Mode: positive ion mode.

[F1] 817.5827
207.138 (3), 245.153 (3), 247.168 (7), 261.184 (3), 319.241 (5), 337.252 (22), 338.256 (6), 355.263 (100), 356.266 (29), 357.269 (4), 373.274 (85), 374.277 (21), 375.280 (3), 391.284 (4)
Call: Composition C48H81O10+; not identified further. Class: Steroids and steroid derivatives. Confidence 1.00. Elutes at 333 s.
Structure candidates for C24H40O5 [2M+H]+, most likely first: cholic acid, CC(CCC(=O)O)C1CCC2C3C(O)CC4CC(O)CCC4(C)C3CC(O)C12C, p=0.30; none of these, p=0.70
Peak assignments: 373.274: C24H37O3+; 355.263: C24H35O2+; 337.252: C24H33O+; 319.241: C24H31+; 247.168: C16H23O2+

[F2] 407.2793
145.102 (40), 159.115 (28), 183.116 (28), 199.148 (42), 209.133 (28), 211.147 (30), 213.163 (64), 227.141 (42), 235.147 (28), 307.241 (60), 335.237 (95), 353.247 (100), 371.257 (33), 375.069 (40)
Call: [M+H]+ of C24H38O5: 3-alpha-7-beta-12-keto, CC(CCC(=O)O)C1CCC2C3C(O)CC4CC(O)CCC4(C)C3CC(=O)C12C, or an isomer much like it. Class: Steroids and steroid derivatives. Confidence 0.91. Elutes at 352 s.
Structure candidates for C24H38O5 [M+H]+, most likely first: 3-alpha-7-beta-12-keto, CC(CCC(=O)O)C1CCC2C3C(O)CC4CC(O)CCC4(C)C3CC(=O)C12C, p=0.38; CC(CCC(=O)O)C1CC(=O)C2C3CCC4CC(O)CCC4(C)C3CC(O)C12C, p=0.03; none of these, p=0.59
Peak assignments: 371.257: C24H35O3+ (2 H2O lost); 353.247: C24H33O2+ (3 H2O lost); 335.237: C24H31O+ (H8O4 lost); 307.241: C23H31+; 213.163: C16H21+; 211.147: C16H19+; 209.133: C16H17+; 199.148: C15H19+; 183.116: C14H15+; 159.115: C12H15+; 145.102: C11H13+

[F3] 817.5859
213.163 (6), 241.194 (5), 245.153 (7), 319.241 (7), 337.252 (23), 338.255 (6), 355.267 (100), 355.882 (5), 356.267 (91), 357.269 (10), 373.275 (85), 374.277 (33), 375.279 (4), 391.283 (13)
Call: Composition C48H81O10+; not identified further. Class: Steroids and steroid derivatives. Confidence 1.00. Elutes at 361 s.
Structure candidates for C24H40O5 [2M+H]+, most likely first: cholic acid, CC(CCC(=O)O)C1CCC2C3C(O)CC4CC(O)CCC4(C)C3CC(O)C12C, p=0.30; none of these, p=0.70
Peak assignments: 391.283: C24H39O4+; 373.275: C24H37O3+; 355.267: C24H35O2+; 337.252: C24H33O+; 319.241: C24H31+; 245.153: C16H21O2+; 241.194: C18H25+; 213.163: C16H21+

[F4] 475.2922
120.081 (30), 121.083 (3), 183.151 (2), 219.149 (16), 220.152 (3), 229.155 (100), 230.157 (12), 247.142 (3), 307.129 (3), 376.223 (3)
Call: C25H39N4O5+; most likely C25H38N4O5 as [M+H]+. No structure assigned. Confidence 0.99. Elutes at 274 s.
Structure candidates for C25H38N4O5 [M+H]+, most likely first: CCC(C)C(NC(=O)C1CCCN1C(=O)C(Cc1ccccc1)NC(=O)C(N)C(C)C)C(=O)O (in silico), p=0.12; CC(C)CC(NC(=O)C1CCCN1C(=O)C(Cc1ccccc1)NC(=O)C(N)C(C)C)C(=O)O (in silico), p=0.05; none of these, p=0.83
Peak assignments: 229.155: C11H21N2O3+; 219.149: C13H19N2O+; 120.081: C8H10N+

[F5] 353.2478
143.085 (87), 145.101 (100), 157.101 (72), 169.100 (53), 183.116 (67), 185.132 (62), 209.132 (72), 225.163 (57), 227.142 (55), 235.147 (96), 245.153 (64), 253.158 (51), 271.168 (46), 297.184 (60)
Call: Composition C24H33O2+; not identified further. Class: Steroids and steroid derivatives. Possibly formed in the source. Confidence 1.00. Elutes at 393 s.
Peak assignments: 297.184: C20H25O2+ (C4H8 lost); 271.168: C18H23O2+ (C6H10 lost); 253.158: C18H21O+; 245.153: C16H21O2+; 235.147: C18H19+; 227.142: C16H19O+; 225.163: C17H21+; 209.132: C16H17+; 185.132: C14H17+; 183.116: C14H15+; 169.100: C13H13+; 157.101: C12H13+; 145.101: C11H13+; 143.085: C11H11+

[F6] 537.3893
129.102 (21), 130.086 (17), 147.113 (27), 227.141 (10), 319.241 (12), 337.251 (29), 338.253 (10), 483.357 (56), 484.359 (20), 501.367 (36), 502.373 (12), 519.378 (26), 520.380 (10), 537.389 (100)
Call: C30H53N2O6+; most likely C30H52N2O6 as [M+H]+. No structure assigned. Class: Steroids and steroid derivatives. Confidence 0.98. Elutes at 339 s.
Structure candidates for C30H52N2O6 [M+H]+, most likely first: Lys-CA, CC(CCC(=O)NC(CCCCN)C(=O)O)C1CCC2C3C(O)CC4CC(O)CCC4(C)C3CC(O)C12C, p=0.30; CC(CCC(=O)NC(CCCCN)C(=O)O)C1CCC2C3CC(O)C4CC(O)CCC4(C)C3CC(O)C12C (in silico), p=0.05; none of these, p=0.65
Peak assignments: 537.389: C30H53N2O6+ precursor; 519.378: C30H51N2O5+ (H2O lost); 501.367: C30H49N2O4+ (2 H2O lost); 483.357: C30H47N2O3+ (3 H2O lost); 337.251: C19H33N2O3+; 319.241: C19H31N2O2+; 147.113: C6H15N2O2+; 130.086: C6H12NO2+; 129.102: C6H13N2O+

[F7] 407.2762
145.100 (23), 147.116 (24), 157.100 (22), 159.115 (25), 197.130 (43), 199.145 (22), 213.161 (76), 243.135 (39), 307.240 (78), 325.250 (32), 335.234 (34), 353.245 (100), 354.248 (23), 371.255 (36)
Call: [M+H]+ of C24H38O5: 3-alpha-7-beta-12-keto, CC(CCC(=O)O)C1CCC2C3C(O)CC4CC(O)CCC4(C)C3CC(=O)C12C, or an isomer much like it. Class: Steroids and steroid derivatives. Confidence 0.93. Elutes at 346 s.
Structure candidates for C24H38O5 [M+H]+, most likely first: 3-alpha-7-beta-12-keto, CC(CCC(=O)O)C1CCC2C3C(O)CC4CC(O)CCC4(C)C3CC(=O)C12C, p=0.47; CC(CCC(=O)O)C1CC(=O)C2C3CCC4CC(O)CCC4(C)C3CC(O)C12C, p=0.05; none of these, p=0.48
Peak assignments: 371.255: C24H35O3+ (2 H2O lost); 353.245: C24H33O2+ (3 H2O lost); 335.234: C24H31O+ (H8O4 lost); 325.250: C23H33O+ (CH6O4 lost); 307.240: C23H31+; 213.161: C16H21+; 197.130: C15H17+; 159.115: C12H15+; 157.100: C12H13+; 147.116: C11H15+; 145.100: C11H13+

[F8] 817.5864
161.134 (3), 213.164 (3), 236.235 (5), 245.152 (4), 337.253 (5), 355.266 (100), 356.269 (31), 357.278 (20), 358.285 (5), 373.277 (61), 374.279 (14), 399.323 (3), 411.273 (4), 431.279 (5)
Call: Composition C48H81O10+; not identified further. Class: Steroids and steroid derivatives. Confidence 1.00. Elutes at 446 s.
Structure candidates for C24H40O5 [2M+H]+, most likely first: cholic acid, CC(CCC(=O)O)C1CCC2C3C(O)CC4CC(O)CCC4(C)C3CC(O)C12C, p=0.30; none of these, p=0.70
Peak assignments: 431.279: C26H39O5+; 373.277: C24H37O3+; 357.278: C24H37O2+; 355.266: C24H35O2+; 337.253: C24H33O+

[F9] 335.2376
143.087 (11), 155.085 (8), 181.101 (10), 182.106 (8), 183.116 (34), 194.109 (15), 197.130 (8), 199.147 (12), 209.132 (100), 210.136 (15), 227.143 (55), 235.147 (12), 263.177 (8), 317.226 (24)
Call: Composition C24H31O+; not identified further. Possibly formed in the source. Confidence 0.90. Elutes at 396 s.
Peak assignments: 317.226: C24H29+ (H2O lost); 263.177: C20H23+ (C4H8O lost); 235.147: C18H19+; 227.143: C16H19O+; 209.132: C16H17+; 199.147: C15H19+; 197.130: C15H17+; 183.116: C14H15+; 181.101: C14H13+; 155.085: C12H11+; 143.087: C11H11+

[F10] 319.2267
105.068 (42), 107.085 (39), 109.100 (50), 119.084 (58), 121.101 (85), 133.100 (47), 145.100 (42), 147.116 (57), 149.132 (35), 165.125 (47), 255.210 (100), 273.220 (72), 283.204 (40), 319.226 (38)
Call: C20H31O3+; most likely C20H30O3 as [M+H]+. No structure assigned. Class: Prenol lipids. Confidence 0.93. Elutes at 380 s.
Structure candidates, most likely first: Isosteviol, CC12CCC3C(CCC4C(C)(C(=O)O)CCCC34C)(CC1=O)C2 as [M+H]+, p=0.23; Steviol, C=C1CC23CCC4C(C)(C(=O)O)CCCC4(C)C2CCC1(O)C3 as [M+H]+, p=0.12; C=C1CCC2C(C)(C(=O)O)CCCC2(C)C1CCC(=CCO)CO as [M+H-H2O]+, p=0.08; none of these, p=0.57
Peak assignments: 319.226: C20H31O3+ precursor; 283.204: C20H27O+ (2 H2O lost); 273.220: C19H29O+ (CH2O2 lost); 255.210: C19H27+ (CH2O2 + H2O lost); 149.132: C11H17+; 147.116: C11H15+; 145.100: C11H13+; 133.100: C10H13+; 121.101: C9H13+; 119.084: C9H11+; 109.100: C8H13+; 107.085: C8H11+; 105.068: C8H9+

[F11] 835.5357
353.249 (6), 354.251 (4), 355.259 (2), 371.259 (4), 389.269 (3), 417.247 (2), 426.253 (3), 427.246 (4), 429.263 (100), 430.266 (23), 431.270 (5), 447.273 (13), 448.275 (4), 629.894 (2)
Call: Composition C48H76NaO10+; not identified further. Class: Steroids and steroid derivatives. Confidence 0.97. Elutes at 397 s.

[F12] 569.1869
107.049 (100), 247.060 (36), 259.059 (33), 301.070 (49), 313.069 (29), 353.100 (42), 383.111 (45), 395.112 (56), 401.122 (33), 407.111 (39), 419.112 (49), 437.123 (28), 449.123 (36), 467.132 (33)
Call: C26H33O14+; most likely C26H32O14 as [M+H]+. No structure assigned. Confidence 0.96. Elutes at 270 s.
Peak assignments: 467.132: C25H23O9+; 449.123: C25H21O8+; 437.123: C24H21O8+; 419.112: C24H19O7+; 407.111: C23H19O7+; 401.122: C21H21O8+; 313.069: C17H13O6+; 301.070: C16H13O6+; 259.059: C14H11O5+; 247.060: C13H11O5+; 107.049: C7H7O+

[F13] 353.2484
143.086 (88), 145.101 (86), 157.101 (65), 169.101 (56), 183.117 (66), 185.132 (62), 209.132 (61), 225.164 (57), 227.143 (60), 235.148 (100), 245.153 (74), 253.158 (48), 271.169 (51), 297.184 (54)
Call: Composition C24H33O2+; not identified further. Class: Steroids and steroid derivatives. Possibly formed in the source. Confidence 1.00. Elutes at 394 s.
Peak assignments: 297.184: C20H25O2+ (C4H8 lost); 271.169: C18H23O2+ (C6H10 lost); 253.158: C18H21O+; 245.153: C16H21O2+; 235.148: C18H19+; 227.143: C16H19O+; 225.164: C17H21+; 209.132: C16H17+; 185.132: C14H17+; 183.117: C14H15+; 169.101: C13H13+; 157.101: C12H13+; 145.101: C11H13+; 143.086: C11H11+

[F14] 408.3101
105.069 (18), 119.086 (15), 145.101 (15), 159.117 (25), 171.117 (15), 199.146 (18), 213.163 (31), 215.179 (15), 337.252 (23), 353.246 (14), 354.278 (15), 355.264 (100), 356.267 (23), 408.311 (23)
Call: Composition C24H42NO4+; not identified further. Class: Steroids and steroid derivatives. Confidence 1.00. Elutes at 327 s.
Structure candidates for C24H38O4 [M+NH4]+, most likely first: Apocholic acid, CC(CCC(=O)O)C1CCC2=C3CCC4CC(O)CCC4(C)C3CC(O)C21C, p=0.27; 7alpha-hydroxy-3-oxo-5beta-cholan-24-oate, CC(CCC(=O)O)C1CCC2C3C(O)CC4CC(=O)CCC4(C)C3CCC12C, p=0.16; none of these, p=0.57
Peak assignments: 408.311: C24H42NO4+ precursor; 355.264: C24H35O2+ (2 H2O + NH3 lost); 354.278: C24H36NO+ (3 H2O lost); 337.252: C24H33O+ (H9NO3 lost); 215.179: C16H23+; 213.163: C16H21+; 199.146: C15H19+; 171.117: C13H15+; 159.117: C12H15+; 145.101: C11H13+; 119.086: C9H11+; 105.069: C8H9+

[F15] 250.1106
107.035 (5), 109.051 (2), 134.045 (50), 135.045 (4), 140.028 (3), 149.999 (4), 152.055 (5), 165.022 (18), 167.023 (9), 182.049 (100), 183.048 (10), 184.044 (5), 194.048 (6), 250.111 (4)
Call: C11H16N5S+; most likely C11H15N5S as [M+H]+. No structure assigned. Class: Imidazopyrimidines. Confidence 0.97. Elutes at 344 s.
Structure candidates for C11H15N5S [M+H]+, most likely first: N-(3-methylbut-2-enyl)-2-methylsulfanyl-7H-purin-6-amine, CSc1nc(NCC=C(C)C)c2[nH]cnc2n1, p=0.34; none of these, p=0.66
Peak assignments: 250.111: C11H16N5S+ precursor; 194.048: C7H8N5S+ (C4H8 lost); 182.049: C6H8N5S+ (C5H8 lost); 165.022: C6H5N4S+ (C5H11N lost); 134.045: C5H4N5+; 107.035: C4H3N4+

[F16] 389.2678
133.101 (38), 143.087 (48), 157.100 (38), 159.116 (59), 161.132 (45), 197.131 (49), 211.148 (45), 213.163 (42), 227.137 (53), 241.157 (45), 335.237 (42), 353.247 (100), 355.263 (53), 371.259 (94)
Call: Composition C24H37O4+; not identified further. Class: Steroids and steroid derivatives. Confidence 1.00. Elutes at 330 s.
Structure candidates, most likely first: 7-Ketodeoxycholic acid, CC(CCC(=O)O)C1CCC2C3C(=O)CC4CC(O)CCC4(C)C3CC(O)C12C as [M+H-H2O]+, p=0.15; CC(CCC(=O)OO)C1CCC2C3C(O)CC4CC(O)CCC4(C)C3CC(O)C12C as [M+H-2H2O]+, p=0.09; 3,12-Diketocholanic acid, CC(CCC(=O)O)C1CCC2C3CCC4CC(=O)CCC4(C)C3CC(=O)C12C as [M+H]+, p=0.05; none of these, p=0.71
Peak assignments: 371.259: C24H35O3+ (H2O lost); 353.247: C24H33O2+ (2 H2O lost); 335.237: C24H31O+ (3 H2O lost); 241.157: C17H21O+; 213.163: C16H21+; 211.148: C16H19+; 197.131: C15H17+; 161.132: C12H17+; 159.116: C12H15+; 157.100: C12H13+; 143.087: C11H11+; 133.101: C10H13+

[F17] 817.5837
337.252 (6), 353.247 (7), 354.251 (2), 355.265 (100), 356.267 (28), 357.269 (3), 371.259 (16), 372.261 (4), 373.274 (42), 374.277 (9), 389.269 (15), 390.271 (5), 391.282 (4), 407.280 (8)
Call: Composition C48H81O10+; not identified further. Class: Steroids and steroid derivatives. Confidence 1.00. Elutes at 367 s.
Structure candidates for C24H40O5 [2M+H]+, most likely first: cholic acid, CC(CCC(=O)O)C1CCC2C3C(O)CC4CC(O)CCC4(C)C3CC(O)C12C, p=0.30; none of these, p=0.70
Peak assignments: 407.280: C24H39O5+; 389.269: C24H37O4+; 373.274: C24H37O3+; 371.259: C24H35O3+; 355.265: C24H35O2+; 353.247: C24H33O2+; 337.252: C24H33O+

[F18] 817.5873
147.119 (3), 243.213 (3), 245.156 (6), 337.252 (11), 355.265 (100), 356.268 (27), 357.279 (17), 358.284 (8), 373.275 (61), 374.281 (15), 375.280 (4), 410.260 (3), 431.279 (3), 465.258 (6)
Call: Composition C48H81O10+; not identified further. Class: Steroids and steroid derivatives. Confidence 1.00. Elutes at 445 s.
Structure candidates for C24H40O5 [2M+H]+, most likely first: cholic acid, CC(CCC(=O)O)C1CCC2C3C(O)CC4CC(O)CCC4(C)C3CC(O)C12C, p=0.30; none of these, p=0.70
Peak assignments: 373.275: C24H37O3+; 357.279: C24H37O2+; 355.265: C24H35O2+; 337.252: C24H33O+; 245.156: C16H21O2+

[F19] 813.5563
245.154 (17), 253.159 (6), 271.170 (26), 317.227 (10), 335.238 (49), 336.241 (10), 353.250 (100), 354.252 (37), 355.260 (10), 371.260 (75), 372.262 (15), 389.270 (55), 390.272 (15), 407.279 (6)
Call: Composition C48H77O10+; not identified further. Class: Steroids and steroid derivatives. Confidence 1.00. Elutes at 394 s.
Peak assignments: 407.279: C24H39O5+; 389.270: C24H37O4+; 371.260: C24H35O3+; 355.260: C24H35O2+; 335.238: C24H31O+; 317.227: C24H29+; 271.170: C18H23O2+; 253.159: C18H21O+; 245.154: C16H21O2+

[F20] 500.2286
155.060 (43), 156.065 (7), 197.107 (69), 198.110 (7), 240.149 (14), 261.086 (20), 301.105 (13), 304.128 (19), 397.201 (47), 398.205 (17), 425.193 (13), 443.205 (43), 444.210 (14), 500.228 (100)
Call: C28H30N5O4+; most likely C28H29N5O4 as [M+H]+. No structure assigned. Confidence 0.95. Elutes at 312 s.
Structure candidates for C28H29N5O4 [M+H]+, most likely first: N#Cc1ccc2[nH]cc(CCCCN3CCN(c4ccc5oc(C(=O)NCC(=O)O)cc5c4)CC3)c2c1 (in silico), p=0.20; none of these, p=0.80
Peak assignments: 500.228: C28H30N5O4+ precursor; 443.205: C26H27N4O3+ (C2H3NO lost); 425.193: C26H25N4O2+ (C2H5NO2 lost); 397.201: C25H25N4O+; 304.128: C15H18N3O4+; 261.086: C13H13N2O4+; 240.149: C15H18N3+; 197.107: C13H13N2+; 155.060: C10H7N2+

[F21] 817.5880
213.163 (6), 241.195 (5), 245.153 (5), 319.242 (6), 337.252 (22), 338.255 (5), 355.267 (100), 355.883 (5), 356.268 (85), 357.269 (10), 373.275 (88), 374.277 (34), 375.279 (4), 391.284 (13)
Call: Composition C48H81O10+; not identified further. Class: Steroids and steroid derivatives. Confidence 1.00. Elutes at 363 s.
Structure candidates for C24H40O5 [2M+H]+, most likely first: cholic acid, CC(CCC(=O)O)C1CCC2C3C(O)CC4CC(O)CCC4(C)C3CC(O)C12C, p=0.30; none of these, p=0.70
Peak assignments: 391.284: C24H39O4+; 373.275: C24H37O3+; 355.267: C24H35O2+; 337.252: C24H33O+; 319.242: C24H31+; 245.153: C16H21O2+; 241.195: C18H25+; 213.163: C16H21+

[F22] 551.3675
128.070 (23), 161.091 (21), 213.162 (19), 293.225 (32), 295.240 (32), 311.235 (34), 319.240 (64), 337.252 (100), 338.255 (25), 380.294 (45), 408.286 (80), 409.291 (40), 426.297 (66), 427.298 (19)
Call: C30H51N2O7+; most likely C30H50N2O7 as [M+H]+. No structure assigned. Class: Steroids and steroid derivatives. Confidence 0.96. Elutes at 392 s.
Structure candidates for C30H50N2O7 [M+H]+, most likely first: CC(NC(=O)C(C)NC(=O)CCC(C)C1CCC2C3C(O)CC4CC(O)CCC4(C)C3CC(O)C12C)C(=O)O (in silico), p=0.21; CC(CCC(=O)NCCC(=O)NCCC(=O)O)C1CCC2C3C(O)CC4CC(O)CCC4(C)C3CC(O)C12C, p=0.05; none of these, p=0.74
Peak assignments: 337.252: C19H33N2O3+; 319.240: C19H31N2O2+; 161.091: C6H13N2O3+; 128.070: C6H10NO2+

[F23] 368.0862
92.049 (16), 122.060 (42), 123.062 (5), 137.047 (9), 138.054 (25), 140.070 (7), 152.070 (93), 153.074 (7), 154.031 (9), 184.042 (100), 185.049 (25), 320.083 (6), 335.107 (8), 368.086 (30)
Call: Best structure, with high confidence: Pantoprazole sulfide, COc1ccnc(CSc2nc3ccc(OC(F)F)cc3[nH]2)c1OC (C16H15F2N3O3S, [M+H]+). Class: Benzimidazoles. Confidence 0.93. Elutes at 303 s.
Structure candidates for C16H15F2N3O3S [M+H]+, most likely first: Pantoprazole sulfide, COc1ccnc(CSc2nc3ccc(OC(F)F)cc3[nH]2)c1OC, p=0.93; none of these, p=0.07
Peak assignments: 368.086: C16H16F2N3O3S+ precursor; 320.083: C15H12F2N3O3+ (CH4S lost); 185.049: C11H6FN2+; 152.070: C8H10NO2+; 140.070: C7H10NO2+; 138.054: C7H8NO2+

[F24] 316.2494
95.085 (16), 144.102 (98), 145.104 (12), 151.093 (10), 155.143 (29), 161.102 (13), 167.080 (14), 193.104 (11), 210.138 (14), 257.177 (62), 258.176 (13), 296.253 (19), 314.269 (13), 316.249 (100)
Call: Composition C17H34NO4+; not identified further. Class: Fatty Acyls. Confidence 0.93. Elutes at 397 s.
Peak assignments: 316.249: C17H34NO4+ precursor; 257.177: C14H25O4+ (C3H9N lost); 155.143: C10H19O+; 144.102: C7H14NO2+; 95.085: C7H11+

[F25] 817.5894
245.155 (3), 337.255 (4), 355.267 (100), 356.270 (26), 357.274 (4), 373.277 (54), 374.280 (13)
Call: Composition C48H81O10+; not identified further. Class: Steroids and steroid derivatives. Confidence 1.00. Elutes at 439 s.
Structure candidates for C24H40O5 [2M+H]+, most likely first: cholic acid, CC(CCC(=O)O)C1CCC2C3C(O)CC4CC(O)CCC4(C)C3CC(O)C12C, p=0.30; none of these, p=0.70
Peak assignments: 373.277: C24H37O3+; 355.267: C24H35O2+

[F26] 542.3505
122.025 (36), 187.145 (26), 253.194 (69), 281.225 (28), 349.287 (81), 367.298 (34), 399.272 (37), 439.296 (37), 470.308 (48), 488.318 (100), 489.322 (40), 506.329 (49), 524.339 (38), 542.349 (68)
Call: C29H52NO6S+; most likely C29H51NO6S as [M+H]+. No structure assigned. Class: Steroids and steroid derivatives. Confidence 0.92. Elutes at 375 s.
Peak assignments: 542.349: C29H52NO6S+ precursor; 524.339: C29H50NO5S+ (H2O lost); 506.329: C29H48NO4S+ (2 H2O lost); 488.318: C29H46NO3S+ (3 H2O lost); 470.308: C29H44NO2S+ (H8O4 lost); 367.298: C26H39O+; 349.287: C26H37+; 281.225: C21H29+; 253.194: C19H25+

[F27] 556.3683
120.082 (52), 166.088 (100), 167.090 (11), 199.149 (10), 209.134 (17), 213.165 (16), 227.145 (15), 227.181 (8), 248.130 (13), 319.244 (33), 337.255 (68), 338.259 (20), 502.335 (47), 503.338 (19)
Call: [M+H]+ of C33H49NO6: Phe-CA, CC(CCC(=O)NC(Cc1ccccc1)C(=O)O)C1CCC2C3C(O)CC4CC(O)CCC4(C)C3CC(O)C12C, or an isomer much like it. Class: Steroids and steroid derivatives. Confidence 0.96. Elutes at 405 s.
Structure candidates for C33H49NO6 [M+H]+, most likely first: Phe-CA, CC(CCC(=O)NC(Cc1ccccc1)C(=O)O)C1CCC2C3C(O)CC4CC(O)CCC4(C)C3CC(O)C12C, p=0.40; none of these, p=0.60
Peak assignments: 502.335: C33H44NO3+ (3 H2O lost); 319.244: C24H31+; 248.130: C14H18NO3+; 227.181: C17H23+; 227.145: C16H19O+; 213.165: C16H21+; 209.134: C16H17+; 199.149: C15H19+; 166.088: C9H12NO2+; 120.082: C8H10N+

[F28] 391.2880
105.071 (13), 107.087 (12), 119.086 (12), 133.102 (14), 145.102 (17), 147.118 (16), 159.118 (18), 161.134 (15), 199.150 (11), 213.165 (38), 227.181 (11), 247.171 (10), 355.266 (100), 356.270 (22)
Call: [M+H-H2O]+ of C24H40O5: cholic acid, CC(CCC(=O)O)C1CCC2C3C(O)CC4CC(O)CCC4(C)C3CC(O)C12C, or an isomer much like it. Class: Steroids and steroid derivatives. Confidence 0.98. Elutes at 426 s.
Structure candidates, most likely first: 3alpha,12alpha-Dihydroxy-5beta-chol-8-en-24-oic Acid, CC(CCC(=O)O)C1CCC2C3=C(CC(O)C21C)C1(C)CCC(O)CC1CC3 as [M+H]+, p=0.16; cholic acid, CC(CCC(=O)O)C1CCC2C3C(O)CC4CC(O)CCC4(C)C3CC(O)C12C as [M+H-H2O]+, p=0.10; avicholic acid, CC(CCC(=O)O)C1C(O)CC2C3C(O)CC4CC(O)CCC4(C)C3CCC21C as [M+H-H2O]+, p=0.03; none of these, p=0.71
Peak assignments: 355.266: C24H35O2+ (2 H2O lost); 247.171: C16H23O2+; 227.181: C17H23+; 213.165: C16H21+; 199.150: C15H19+; 161.134: C12H17+; 159.118: C12H15+; 147.118: C11H15+; 145.102: C11H13+; 133.102: C10H13+; 119.086: C9H11+; 107.087: C8H11+; 105.071: C8H9+

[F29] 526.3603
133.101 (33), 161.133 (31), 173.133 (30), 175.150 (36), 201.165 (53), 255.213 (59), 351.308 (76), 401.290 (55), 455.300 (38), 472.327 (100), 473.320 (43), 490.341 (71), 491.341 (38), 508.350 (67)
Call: C29H52NO5S+; most likely C29H51NO5S as [M+H]+. No structure assigned. Class: Steroids and steroid derivatives. Confidence 0.97. Elutes at 415 s.
Peak assignments: 508.350: C29H50NO4S+ (H2O lost); 472.327: C29H46NO2S+ (3 H2O lost); 455.300: C29H43O2S+ (H9NO3 lost); 401.290: C26H41OS+; 173.133: C13H17+; 161.133: C12H17+; 133.101: C10H13+

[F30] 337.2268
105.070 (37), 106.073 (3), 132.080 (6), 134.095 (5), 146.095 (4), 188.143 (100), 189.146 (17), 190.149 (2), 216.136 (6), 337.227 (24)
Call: Composition C22H29N2O+; not identified further. Class: Piperidines. Confidence 1.00. Elutes at 306 s.
Peak assignments: 337.227: C22H29N2O+ precursor; 216.136: C14H18NO+; 188.143: C13H18N+; 146.095: C10H12N+; 134.095: C9H12N+; 132.080: C9H10N+; 105.070: C8H9+

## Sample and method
Listed for the study as a whole: Homo sapiens, Rattus norvegicus
MS platform: maXis
Preparation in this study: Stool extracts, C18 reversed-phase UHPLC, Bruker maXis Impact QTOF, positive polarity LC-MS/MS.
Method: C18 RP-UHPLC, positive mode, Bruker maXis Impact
Material: stool
Title: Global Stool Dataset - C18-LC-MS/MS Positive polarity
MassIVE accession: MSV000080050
